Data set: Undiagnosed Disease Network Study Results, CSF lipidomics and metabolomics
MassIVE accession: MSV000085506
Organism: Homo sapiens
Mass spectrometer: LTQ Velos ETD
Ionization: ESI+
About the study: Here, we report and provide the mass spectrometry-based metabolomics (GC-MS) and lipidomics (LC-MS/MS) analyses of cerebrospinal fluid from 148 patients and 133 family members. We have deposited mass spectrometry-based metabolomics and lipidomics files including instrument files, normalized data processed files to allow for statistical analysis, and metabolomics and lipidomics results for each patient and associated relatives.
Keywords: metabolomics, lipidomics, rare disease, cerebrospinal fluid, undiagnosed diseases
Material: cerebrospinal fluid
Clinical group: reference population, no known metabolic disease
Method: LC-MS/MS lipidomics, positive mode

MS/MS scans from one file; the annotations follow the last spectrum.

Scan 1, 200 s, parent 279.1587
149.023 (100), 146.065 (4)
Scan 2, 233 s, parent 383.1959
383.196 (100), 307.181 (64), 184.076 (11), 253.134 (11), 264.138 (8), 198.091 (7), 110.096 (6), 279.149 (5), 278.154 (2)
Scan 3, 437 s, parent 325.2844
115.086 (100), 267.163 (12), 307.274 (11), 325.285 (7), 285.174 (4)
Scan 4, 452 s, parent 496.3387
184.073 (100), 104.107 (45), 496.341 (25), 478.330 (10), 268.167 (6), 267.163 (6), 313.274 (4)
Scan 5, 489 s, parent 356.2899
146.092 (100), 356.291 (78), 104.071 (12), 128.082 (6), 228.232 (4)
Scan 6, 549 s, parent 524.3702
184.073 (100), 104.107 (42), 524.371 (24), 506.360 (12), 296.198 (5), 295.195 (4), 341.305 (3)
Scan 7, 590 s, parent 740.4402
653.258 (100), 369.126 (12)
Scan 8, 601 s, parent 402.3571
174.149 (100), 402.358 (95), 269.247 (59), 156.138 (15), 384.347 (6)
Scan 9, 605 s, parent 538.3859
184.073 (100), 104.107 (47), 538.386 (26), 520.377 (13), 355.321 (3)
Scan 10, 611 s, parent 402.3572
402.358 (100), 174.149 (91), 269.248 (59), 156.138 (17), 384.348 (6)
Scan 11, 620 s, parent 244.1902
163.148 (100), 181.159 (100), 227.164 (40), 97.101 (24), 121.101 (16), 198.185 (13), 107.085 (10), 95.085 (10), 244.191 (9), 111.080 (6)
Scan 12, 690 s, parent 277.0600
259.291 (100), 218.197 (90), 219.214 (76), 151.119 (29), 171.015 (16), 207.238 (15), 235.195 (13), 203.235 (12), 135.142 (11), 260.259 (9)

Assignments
1 (279.1587): Ion C16H23O4+, likely [M+H]+ of C16H22O4; structure open. (p = 0.92).
Chance of each structure for C16H22O4 [M+H]+: Diisobutyl phthalate, CC(C)COC(=O)c1ccccc1C(=O)OCC(C)C: 0.30; Dibutyl phthalate, CCCCOC(=O)c1ccccc1C(=O)OCCCC: 0.07; Octyl hydrogen phthalate, CCCCCCCCOC(=O)c1ccccc1C(=O)O: 0.06; not listed: 0.57
Peaks: m/z 149.023 C8H5O3+
2 (383.1959): Ion C22H27N2O4+, likely [M+H]+ of C22H26N2O4; structure open. Class: Quinolines and derivatives. (p = 1.00).
Chance of each structure for C22H26N2O4 [M+H]+: C=CC1CN2CCC1CC2C(OCC(=O)O)c1ccnc2ccc(OC)cc12: 0.30; C=CC1CN2CCC1CC2C(OC(=O)OC)c1ccnc2ccc(OC)cc12 (in silico): 0.03; C=CC1CN2CCC1CC2C(OC(=O)CO)c1ccnc2ccc(OC)cc12 (in silico): 0.03; not listed: 0.64
Peaks: m/z 110.096 C7H12N+; m/z 184.076 C12H10NO+; m/z 198.091 C13H12NO+; m/z 253.134 C16H17N2O+; m/z 264.138 C18H18NO+; m/z 279.149 C18H19N2O+; m/z 307.181 C20H23N2O+ (loss of C2H4O3); m/z 383.196 C22H27N2O4+ precursor
3 (325.2844): Ion C19H37N2O2+, likely [M+H]+ of C19H36N2O2; structure open. (p = 0.71).
Chance of each structure: CCCCCCCCCCCCCC(=O)NC1CCCNC1=O as [M+H]+ (in silico): 0.15; Ornithine-C14:0, CCCCCCCCCCCCCC(=O)NC(CCCN)C(=O)O as [M+H-H2O]+: 0.07; not listed: 0.78
Peaks: m/z 115.086 C5H11N2O+; m/z 307.274 C19H35N2O+ (loss of H2O); m/z 325.285 C19H37N2O2+ precursor
4 (496.3387): LPC 16:0, C24H50NO7P, [M+H]+; lysophosphatidylcholine by its class-specific fragments.
Peaks: m/z 104.107 C5H14NO+; m/z 184.073 C5H15NO4P+; m/z 268.167 C11H27NO4P+; m/z 478.330 C24H49NO6P+ (loss of H2O); m/z 496.341 C24H51NO7P+ precursor
5 (356.2899): Ion C19H38N3O3+, likely [M+H]+ of C19H37N3O3; structure open. (p = 0.98).
Chance of each structure for C19H37N3O3 [M+H]+: CCCCCCCCCCCCCC(=O)NC(=N)N(C)CC(=O)OC (in silico): 0.15; not listed: 0.85
Peaks: m/z 104.071 C4H10NO2+; m/z 128.082 C5H10N3O+; m/z 146.092 C5H12N3O2+; m/z 356.291 C19H38N3O3+ precursor
6 (524.3702): LPC 18:0, C26H54NO7P, [M+H]+; lysophosphatidylcholine by its class-specific fragments. Branching and the place of the chain on the backbone are not determined.
Peaks: m/z 104.107 C5H14NO+; m/z 184.073 C5H15NO4P+; m/z 296.198 C13H31NO4P+; m/z 506.360 C26H53NO6P+ (loss of H2O); m/z 524.371 C26H55NO7P+ precursor
7 (740.4402): No annotation.
8 (402.3571): Ion C23H48NO4+, likely [M+H]+ of C23H47NO4; structure open. (p = 0.98).
Peaks: m/z 156.138 C9H18NO+; m/z 174.149 C9H20NO2+; m/z 269.247 C17H33O2+; m/z 384.347 C23H46NO3+ (loss of H2O); m/z 402.358 C23H48NO4+ precursor
9 (538.3859): lysophosphatidylcholine; LPC 19:0; C27H56NO7P; [M+H]+.
Peaks: m/z 104.107 C5H14NO+; m/z 184.073 C5H15NO4P+; m/z 520.377 C27H55NO6P+ (loss of H2O); m/z 538.386 C27H57NO7P+ precursor
10 (402.3572): Ion C23H48NO4+, likely [M+H]+ of C23H47NO4; structure open. (p = 0.98).
Peaks: m/z 156.138 C9H18NO+; m/z 174.149 C9H20NO2+; m/z 269.248 C17H33O2+; m/z 384.348 C23H46NO3+ (loss of H2O); m/z 402.358 C23H48NO4+ precursor
11 (244.1902): Composition C13H26NO3+; not identified further. (p = 1.00).
Peaks: m/z 95.085 C7H11+; m/z 97.101 C7H13+; m/z 107.085 C8H11+; m/z 111.080 C7H11O+; m/z 121.101 C9H13+; m/z 163.148 C12H19+ (loss of CH7NO3); m/z 181.159 C12H21O+ (loss of CH5NO2); m/z 198.185 C12H24NO+ (loss of CH2O2); m/z 227.164 C13H23O3+ (loss of NH3); m/z 244.191 C13H26NO3+ precursor
12 (277.0600): Unknown.
